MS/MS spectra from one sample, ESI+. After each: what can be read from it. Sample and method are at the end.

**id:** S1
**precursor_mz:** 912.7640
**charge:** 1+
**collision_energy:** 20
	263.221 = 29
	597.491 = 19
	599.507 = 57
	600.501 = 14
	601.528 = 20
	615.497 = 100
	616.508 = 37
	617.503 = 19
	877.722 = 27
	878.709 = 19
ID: Composition C55H103NNaO7+; not identified further. This ion alone may not settle the call. tR 431 s.
Annotated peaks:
- 599.507: C39H67O4+
- 263.221: C14H31O4+

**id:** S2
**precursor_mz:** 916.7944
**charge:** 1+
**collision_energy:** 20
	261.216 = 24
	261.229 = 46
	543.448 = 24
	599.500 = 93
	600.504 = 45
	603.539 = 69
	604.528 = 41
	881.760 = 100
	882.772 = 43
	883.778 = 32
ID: Composition C57H106NO7+; not identified further. Class: Glycerolipids. tR 437 s.
Annotated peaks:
- 881.760: C57H101O6+ (H2O + NH3 lost)
- 604.528: C38H70NO4+
- 603.539: C39H71O4+
- 599.500: C39H67O4+

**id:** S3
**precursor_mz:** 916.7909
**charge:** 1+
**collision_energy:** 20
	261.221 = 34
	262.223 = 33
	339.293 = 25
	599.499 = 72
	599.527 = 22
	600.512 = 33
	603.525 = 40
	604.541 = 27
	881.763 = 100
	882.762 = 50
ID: Composition C57H106NO7+; not identified further. Class: Glycerolipids. tR 435 s.
Annotated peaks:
- 882.762: C56H100NO6+ (CH6O lost)
- 881.763: C57H101O6+ (H2O + NH3 lost)
- 603.525: C35H71O7+
- 599.527: C36H71O6+
- 599.499: C39H67O4+
- 261.221: C18H29O+

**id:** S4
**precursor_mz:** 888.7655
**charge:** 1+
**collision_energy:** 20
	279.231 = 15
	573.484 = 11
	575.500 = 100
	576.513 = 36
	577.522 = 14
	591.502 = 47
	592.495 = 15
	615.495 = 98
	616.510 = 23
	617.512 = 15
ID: Composition C55H102NO7+; not identified further. Class: Glycerolipids. tR 443 s.
Annotated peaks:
- 617.512: C39H69O5+
- 616.510: C35H70NO7+
- 615.495: C39H67O5+
- 592.495: C36H66NO5+
- 591.502: C37H67O5+
- 577.522: C37H69O4+
- 575.500: C37H67O4+
- 573.484: C37H65O4+
- 279.231: C18H31O2+

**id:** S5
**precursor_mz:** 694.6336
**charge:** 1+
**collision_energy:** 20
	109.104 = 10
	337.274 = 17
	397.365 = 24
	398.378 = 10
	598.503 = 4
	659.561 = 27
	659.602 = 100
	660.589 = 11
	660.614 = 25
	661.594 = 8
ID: Head-group and chain ions give diacylglycerol: DG 18:2_22:0, C43H80O5, [M+NH4]+. tR 412 s.
Annotated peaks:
- 660.589: C42H78NO4+ (CH6O lost)
- 659.602: C43H79O4+ (H2O + NH3 lost)
- 397.365: C25H49O3+
- 337.274: C21H37O3+

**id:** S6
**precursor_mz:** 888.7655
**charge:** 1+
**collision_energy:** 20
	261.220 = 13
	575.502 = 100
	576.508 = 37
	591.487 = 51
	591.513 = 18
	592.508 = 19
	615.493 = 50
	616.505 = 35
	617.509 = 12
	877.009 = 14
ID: Composition C55H102NO7+; not identified further. Class: Glycerolipids. tR 443 s.
Annotated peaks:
- 615.493: C39H67O5+
- 575.502: C37H67O4+
- 261.220: C18H29O+

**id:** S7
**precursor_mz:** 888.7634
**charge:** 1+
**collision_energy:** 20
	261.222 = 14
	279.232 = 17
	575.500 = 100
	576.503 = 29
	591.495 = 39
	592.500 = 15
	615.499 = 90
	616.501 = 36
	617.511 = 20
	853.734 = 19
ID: Composition C55H102NO7+; not identified further. Class: Glycerolipids. tR 444 s.
Annotated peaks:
- 853.734: C55H97O6+ (H2O + NH3 lost)
- 617.511: C39H69O5+
- 615.499: C39H67O5+
- 591.495: C37H67O5+
- 575.500: C37H67O4+
- 279.232: C18H31O2+
- 261.222: C18H29O+

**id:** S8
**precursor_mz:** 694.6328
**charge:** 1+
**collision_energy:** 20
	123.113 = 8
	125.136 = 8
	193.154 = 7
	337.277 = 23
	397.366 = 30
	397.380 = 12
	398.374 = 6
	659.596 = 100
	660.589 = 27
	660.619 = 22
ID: Composition C43H84NO5+; not identified further. Class: Glycerolipids. tR 410 s.
Annotated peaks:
- 660.589: C42H78NO4+ (CH6O lost)
- 659.596: C43H79O4+ (H2O + NH3 lost)
- 397.366: C25H49O3+

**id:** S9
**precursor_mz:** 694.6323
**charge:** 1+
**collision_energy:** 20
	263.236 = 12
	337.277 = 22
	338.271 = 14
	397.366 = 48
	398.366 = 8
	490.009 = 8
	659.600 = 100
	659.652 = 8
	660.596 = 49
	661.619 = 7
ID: Composition C43H84NO5+; not identified further. Class: Glycerolipids. tR 409 s.
Annotated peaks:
- 660.596: C42H78NO4+ (CH6O lost)
- 659.600: C43H79O4+ (H2O + NH3 lost)
- 398.366: C24H48NO3+
- 397.366: C25H49O3+
- 338.271: C20H36NO3+
- 263.236: C18H31O+

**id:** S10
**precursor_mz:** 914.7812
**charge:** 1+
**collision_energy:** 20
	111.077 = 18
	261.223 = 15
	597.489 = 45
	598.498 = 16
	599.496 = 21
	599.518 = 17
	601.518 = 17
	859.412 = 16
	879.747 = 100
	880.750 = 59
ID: Composition C57H104NO7+; not identified further. Class: Glycerolipids. tR 416 s.
Annotated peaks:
- 879.747: C57H99O6+ (H2O + NH3 lost)
- 601.518: C39H69O4+
- 597.489: C39H65O4+
- 261.223: C18H29O+

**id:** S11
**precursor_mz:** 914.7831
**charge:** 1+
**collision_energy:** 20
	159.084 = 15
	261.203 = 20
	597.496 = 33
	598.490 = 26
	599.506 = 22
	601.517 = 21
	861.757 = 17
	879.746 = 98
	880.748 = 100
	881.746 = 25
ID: Composition C57H104NO7+; not identified further. Class: Glycerolipids. tR 418 s.
Annotated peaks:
- 879.746: C57H99O6+ (H2O + NH3 lost)
- 861.757: C54H101O7+ (C3H3N lost)
- 601.517: C39H69O4+
- 599.506: C39H67O4+

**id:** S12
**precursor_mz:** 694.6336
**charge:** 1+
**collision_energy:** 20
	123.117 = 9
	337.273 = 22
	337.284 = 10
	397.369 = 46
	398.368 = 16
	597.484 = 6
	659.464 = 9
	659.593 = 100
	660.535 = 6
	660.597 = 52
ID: Composition C43H84NO5+; not identified further. Class: Glycerolipids. tR 413 s.
Annotated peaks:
- 660.597: C42H78NO4+ (CH6O lost)
- 659.593: C43H79O4+ (H2O + NH3 lost)
- 397.369: C25H49O3+
- 337.273: C21H37O3+
- 123.117: C9H15+

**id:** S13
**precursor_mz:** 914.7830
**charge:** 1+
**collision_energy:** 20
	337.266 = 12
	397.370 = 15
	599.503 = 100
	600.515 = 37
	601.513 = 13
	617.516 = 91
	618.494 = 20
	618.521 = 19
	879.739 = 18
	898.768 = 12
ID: Composition C57H104NO7+; not identified further. Class: Glycerolipids. tR 443 s.
Annotated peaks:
- 879.739: C57H99O6+ (H2O + NH3 lost)
- 617.516: C39H69O5+
- 601.513: C39H69O4+
- 600.515: C35H70NO6+
- 599.503: C39H67O4+
- 397.370: C25H49O3+

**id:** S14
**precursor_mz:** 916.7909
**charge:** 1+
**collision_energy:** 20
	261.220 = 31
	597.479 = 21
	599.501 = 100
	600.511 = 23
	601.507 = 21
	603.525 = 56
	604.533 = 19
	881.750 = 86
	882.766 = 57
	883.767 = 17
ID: Composition C57H106NO7+; not identified further. Class: Glycerolipids. tR 434 s.
Annotated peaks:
- 604.533: C38H70NO4+
- 603.525: C35H71O7+
- 601.507: C35H69O7+
- 599.501: C39H67O4+
- 261.220: C18H29O+

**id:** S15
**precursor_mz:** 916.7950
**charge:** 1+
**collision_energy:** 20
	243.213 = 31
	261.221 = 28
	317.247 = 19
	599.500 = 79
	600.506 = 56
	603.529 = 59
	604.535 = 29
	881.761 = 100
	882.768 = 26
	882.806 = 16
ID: Composition C57H106NO7+; not identified further. Class: Glycerolipids. tR 438 s.
Annotated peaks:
- 881.761: C57H101O6+ (H2O + NH3 lost)
- 599.500: C39H67O4+
- 317.247: C21H33O2+
- 261.221: C18H29O+
- 243.213: C18H27+

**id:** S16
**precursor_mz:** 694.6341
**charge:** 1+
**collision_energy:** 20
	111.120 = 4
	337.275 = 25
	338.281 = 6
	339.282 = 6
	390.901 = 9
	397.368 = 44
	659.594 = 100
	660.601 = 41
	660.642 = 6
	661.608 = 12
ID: Head-group and chain ions give diacylglycerol: DG 18:2_22:0, C43H80O5, [M+NH4]+. Double-bond positions are not determined. tR 411 s.
Annotated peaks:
- 659.594: C43H79O4+ (H2O + NH3 lost)
- 397.368: C25H49O3+
- 337.275: C21H37O3+

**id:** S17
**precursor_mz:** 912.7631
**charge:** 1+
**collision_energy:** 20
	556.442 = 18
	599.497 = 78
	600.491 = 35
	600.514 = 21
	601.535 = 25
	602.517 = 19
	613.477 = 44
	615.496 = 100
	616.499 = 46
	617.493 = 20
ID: Composition C55H103NNaO7+; not identified further. This ion alone may not settle the call. tR 432 s.
Annotated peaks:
- 613.477: C37H66NaO5+
- 601.535: C36H73O6+
- 600.514: C35H70NO6+
- 600.491: C36H67NNaO4+
- 599.497: C37H68NaO4+

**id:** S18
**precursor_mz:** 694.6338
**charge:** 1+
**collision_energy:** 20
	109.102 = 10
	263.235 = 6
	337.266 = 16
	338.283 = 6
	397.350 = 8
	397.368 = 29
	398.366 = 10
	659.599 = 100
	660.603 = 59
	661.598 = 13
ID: Ion C43H84NO5+, likely [M+NH4]+ of C43H80O5; structure open. Class: Glycerolipids. tR 411 s.
Annotated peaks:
- 659.599: C43H79O4+ (H2O + NH3 lost)
- 398.366: C24H48NO3+
- 397.368: C25H49O3+
- 338.283: C24H36N+
- 263.235: C18H31O+
- 109.102: C8H13+

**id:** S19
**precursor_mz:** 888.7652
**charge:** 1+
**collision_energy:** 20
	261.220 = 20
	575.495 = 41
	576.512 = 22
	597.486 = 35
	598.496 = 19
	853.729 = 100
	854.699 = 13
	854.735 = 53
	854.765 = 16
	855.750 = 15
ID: Composition C55H102NO7+; not identified further. Class: Glycerolipids. tR 412 s.
Annotated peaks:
- 853.729: C55H97O6+ (H2O + NH3 lost)
- 261.220: C18H29O+

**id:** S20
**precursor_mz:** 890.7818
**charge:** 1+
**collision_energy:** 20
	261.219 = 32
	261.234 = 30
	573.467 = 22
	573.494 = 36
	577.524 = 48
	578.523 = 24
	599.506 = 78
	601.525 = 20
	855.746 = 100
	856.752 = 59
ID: Composition C55H104NO7+; not identified further. Class: Glycerolipids. tR 432 s.
Annotated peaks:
- 855.746: C55H99O6+ (H2O + NH3 lost)
- 601.525: C39H69O4+
- 577.524: C37H69O4+
- 261.219: C18H29O+

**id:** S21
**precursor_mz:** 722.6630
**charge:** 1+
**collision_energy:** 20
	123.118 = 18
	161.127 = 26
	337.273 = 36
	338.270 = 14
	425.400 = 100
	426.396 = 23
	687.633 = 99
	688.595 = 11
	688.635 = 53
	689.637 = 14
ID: Composition C45H88NO5+; not identified further. Class: Glycerolipids. tR 437 s.
Annotated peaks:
- 687.633: C45H83O4+ (H2O + NH3 lost)
- 426.396: C26H52NO3+
- 425.400: C27H53O3+
- 338.270: C20H36NO3+
- 337.273: C21H37O3+
- 123.118: C9H15+

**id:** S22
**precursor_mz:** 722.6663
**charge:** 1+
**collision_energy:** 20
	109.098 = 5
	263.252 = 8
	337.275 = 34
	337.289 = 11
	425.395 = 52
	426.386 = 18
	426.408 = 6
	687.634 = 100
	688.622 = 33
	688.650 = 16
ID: Composition C45H88NO5+; not identified further. Class: Glycerolipids. tR 438 s.
Annotated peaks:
- 688.622: C44H82NO4+ (CH6O lost)
- 687.634: C45H83O4+ (H2O + NH3 lost)
- 337.289: C25H37+
- 337.275: C21H37O3+

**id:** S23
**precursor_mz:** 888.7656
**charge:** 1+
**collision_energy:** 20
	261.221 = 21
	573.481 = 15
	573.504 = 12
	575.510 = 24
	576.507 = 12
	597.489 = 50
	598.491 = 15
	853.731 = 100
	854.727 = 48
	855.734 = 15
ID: Composition C55H102NO7+; not identified further. Class: Glycerolipids. tR 414 s.
Annotated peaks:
- 854.727: C54H96NO6+ (CH6O lost)
- 853.731: C55H97O6+ (H2O + NH3 lost)
- 573.504: C34H69O6+
- 261.221: C18H29O+

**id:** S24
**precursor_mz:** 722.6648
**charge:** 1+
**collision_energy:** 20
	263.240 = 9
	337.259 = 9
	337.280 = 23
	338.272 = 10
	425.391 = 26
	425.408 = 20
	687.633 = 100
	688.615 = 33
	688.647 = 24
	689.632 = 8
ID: Composition C45H88NO5+; not identified further. Class: Glycerolipids. tR 439 s.
Annotated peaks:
- 687.633: C45H83O4+ (H2O + NH3 lost)
- 338.272: C20H36NO3+

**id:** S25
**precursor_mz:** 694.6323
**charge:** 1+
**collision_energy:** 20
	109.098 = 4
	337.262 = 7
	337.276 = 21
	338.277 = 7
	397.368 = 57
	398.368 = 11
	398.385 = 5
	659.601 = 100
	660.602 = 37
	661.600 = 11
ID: Level 3: DG 18:2_22:0 | C43H80O5 | [M+NH4]+. tR 409 s.
Annotated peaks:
- 659.601: C43H79O4+ (H2O + NH3 lost)
- 397.368: C25H49O3+
- 337.276: C21H37O3+

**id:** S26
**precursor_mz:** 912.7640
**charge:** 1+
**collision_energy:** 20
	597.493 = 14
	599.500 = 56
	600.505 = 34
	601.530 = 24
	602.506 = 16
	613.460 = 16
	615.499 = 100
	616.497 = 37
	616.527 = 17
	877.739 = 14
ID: Composition C55H103NNaO7+; not identified further. This ion alone may not settle the call. tR 431 s.
Annotated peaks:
- 600.505: C38H66NO4+

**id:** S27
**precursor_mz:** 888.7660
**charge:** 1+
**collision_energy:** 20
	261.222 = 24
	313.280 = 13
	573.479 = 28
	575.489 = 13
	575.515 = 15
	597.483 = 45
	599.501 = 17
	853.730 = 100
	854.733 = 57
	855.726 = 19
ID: Composition C55H102NO7+; not identified further. Class: Glycerolipids. tR 414 s.
Annotated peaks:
- 853.730: C55H97O6+ (H2O + NH3 lost)
- 599.501: C39H67O4+
- 575.489: C33H67O7+
- 261.222: C18H29O+

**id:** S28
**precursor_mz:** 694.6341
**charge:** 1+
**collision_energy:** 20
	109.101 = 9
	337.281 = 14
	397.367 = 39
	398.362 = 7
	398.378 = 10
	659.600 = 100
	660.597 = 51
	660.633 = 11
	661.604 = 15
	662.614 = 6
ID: Composition C43H84NO5+; not identified further. Class: Glycerolipids. tR 412 s.
Annotated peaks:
- 662.614: C42H80NO4+ (CH4O lost)
- 660.597: C42H78NO4+ (CH6O lost)
- 659.600: C43H79O4+ (H2O + NH3 lost)
- 398.362: C24H48NO3+
- 397.367: C25H49O3+
- 109.101: C8H13+

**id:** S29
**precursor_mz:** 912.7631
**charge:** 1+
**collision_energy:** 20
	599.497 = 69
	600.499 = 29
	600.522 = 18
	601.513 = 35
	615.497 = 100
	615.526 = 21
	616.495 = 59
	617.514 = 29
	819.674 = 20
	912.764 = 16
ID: Composition C55H103NNaO7+; not identified further. This ion alone may not settle the call. tR 432 s.
Annotated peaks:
- 912.764: C55H103NNaO7+ precursor
- 601.513: C37H70NaO4+
- 600.522: C35H70NO6+
- 599.497: C37H68NaO4+

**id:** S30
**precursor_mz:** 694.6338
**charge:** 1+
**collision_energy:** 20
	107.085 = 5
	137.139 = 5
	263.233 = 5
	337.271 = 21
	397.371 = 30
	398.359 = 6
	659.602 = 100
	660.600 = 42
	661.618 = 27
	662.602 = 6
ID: Fragments are those of a diacylglycerol. Mass fits DG 18:2_22:0, C43H80O5, as [M+NH4]+. tR 410 s.
Annotated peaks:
- 659.602: C43H79O4+ (H2O + NH3 lost)
- 397.371: C25H49O3+
- 337.271: C21H37O3+
- 107.085: C8H11+

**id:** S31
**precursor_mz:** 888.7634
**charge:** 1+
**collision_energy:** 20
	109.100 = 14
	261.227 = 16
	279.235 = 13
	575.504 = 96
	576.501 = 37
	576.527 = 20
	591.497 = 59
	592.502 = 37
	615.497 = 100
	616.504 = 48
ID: Composition C55H102NO7+; not identified further. Class: Glycerolipids. tR 444 s.
Annotated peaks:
- 615.497: C39H67O5+
- 591.497: C37H67O5+
- 576.501: C36H66NO4+
- 575.504: C37H67O4+
- 279.235: C18H31O2+
- 109.100: C8H13+

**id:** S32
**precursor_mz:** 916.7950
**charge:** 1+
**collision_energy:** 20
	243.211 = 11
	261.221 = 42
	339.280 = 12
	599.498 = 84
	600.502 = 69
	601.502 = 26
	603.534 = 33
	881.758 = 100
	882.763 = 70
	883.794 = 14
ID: Composition C57H106NO7+; not identified further. Class: Glycerolipids. tR 436 s.
Annotated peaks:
- 882.763: C56H100NO6+ (CH6O lost)
- 881.758: C57H101O6+ (H2O + NH3 lost)
- 603.534: C39H71O4+
- 600.502: C38H66NO4+
- 599.498: C39H67O4+
- 261.221: C18H29O+
- 243.211: C18H27+

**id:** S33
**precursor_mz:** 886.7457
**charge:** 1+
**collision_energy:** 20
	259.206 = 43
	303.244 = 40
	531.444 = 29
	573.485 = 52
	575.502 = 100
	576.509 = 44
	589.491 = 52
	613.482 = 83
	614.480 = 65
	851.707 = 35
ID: Composition C55H100NO7+; not identified further. Class: Glycerolipids. tR 428 s.
Annotated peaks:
- 851.707: C55H95O6+ (H2O + NH3 lost)
- 614.480: C38H64NO5+
- 613.482: C39H65O5+
- 575.502: C37H67O4+
- 573.485: C37H65O4+
- 531.444: C34H59O4+
- 259.206: C18H27O+

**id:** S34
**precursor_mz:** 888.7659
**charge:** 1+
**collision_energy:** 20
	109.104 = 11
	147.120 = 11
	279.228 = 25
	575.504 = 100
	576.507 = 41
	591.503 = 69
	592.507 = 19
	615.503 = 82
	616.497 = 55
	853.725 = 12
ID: Composition C55H102NO7+; not identified further. Class: Glycerolipids. tR 445 s.
Annotated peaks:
- 853.725: C55H97O6+ (H2O + NH3 lost)
- 616.497: C38H66NO5+
- 615.503: C39H67O5+
- 591.503: C37H67O5+
- 575.504: C37H67O4+

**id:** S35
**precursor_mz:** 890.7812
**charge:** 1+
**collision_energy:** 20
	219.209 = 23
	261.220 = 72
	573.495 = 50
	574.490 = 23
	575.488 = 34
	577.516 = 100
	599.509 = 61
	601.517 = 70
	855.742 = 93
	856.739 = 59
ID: Composition C55H104NO7+; not identified further. Class: Glycerolipids. tR 429 s.
Annotated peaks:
- 856.739: C54H98NO6+ (CH6O lost)
- 855.742: C55H99O6+ (H2O + NH3 lost)
- 601.517: C39H69O4+
- 577.516: C37H69O4+
- 575.488: C33H67O7+
- 261.220: C18H29O+
- 219.209: C16H27+

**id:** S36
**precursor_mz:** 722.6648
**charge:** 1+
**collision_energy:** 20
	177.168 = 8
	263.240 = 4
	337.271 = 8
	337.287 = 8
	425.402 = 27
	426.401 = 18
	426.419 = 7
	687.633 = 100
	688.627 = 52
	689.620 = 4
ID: Composition C45H88NO5+; not identified further. Class: Glycerolipids. tR 439 s.
Annotated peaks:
- 688.627: C44H82NO4+ (CH6O lost)
- 687.633: C45H83O4+ (H2O + NH3 lost)
- 425.402: C27H53O3+
- 337.287: C25H37+
- 337.271: C21H37O3+
- 263.240: C18H31O+

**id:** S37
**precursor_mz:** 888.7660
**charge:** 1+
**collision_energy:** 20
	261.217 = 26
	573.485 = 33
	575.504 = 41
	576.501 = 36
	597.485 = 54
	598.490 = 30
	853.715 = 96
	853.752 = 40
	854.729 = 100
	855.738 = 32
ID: Composition C55H102NO7+; not identified further. Class: Glycerolipids. tR 412 s.
Annotated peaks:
- 854.729: C54H96NO6+ (CH6O lost)
- 576.501: C36H66NO4+
- 575.504: C37H67O4+
- 573.485: C37H65O4+

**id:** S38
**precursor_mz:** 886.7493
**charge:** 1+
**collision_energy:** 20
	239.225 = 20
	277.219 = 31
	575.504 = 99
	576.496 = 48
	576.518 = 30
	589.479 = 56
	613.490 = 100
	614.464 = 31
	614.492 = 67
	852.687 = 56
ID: Composition C55H100NO7+; not identified further. Class: Glycerolipids. tR 434 s.
Annotated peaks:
- 589.479: C37H65O5+
- 576.518: C33H70NO6+
- 576.496: C36H66NO4+
- 575.504: C37H67O4+
- 277.219: C18H29O2+

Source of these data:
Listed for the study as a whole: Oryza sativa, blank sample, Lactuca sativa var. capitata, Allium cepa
Mass spectrometer: Waters Xevo G2 Q-Tof
Sample metadata: organism: Fagopyrum esculentum; tissue: seed
Dataset: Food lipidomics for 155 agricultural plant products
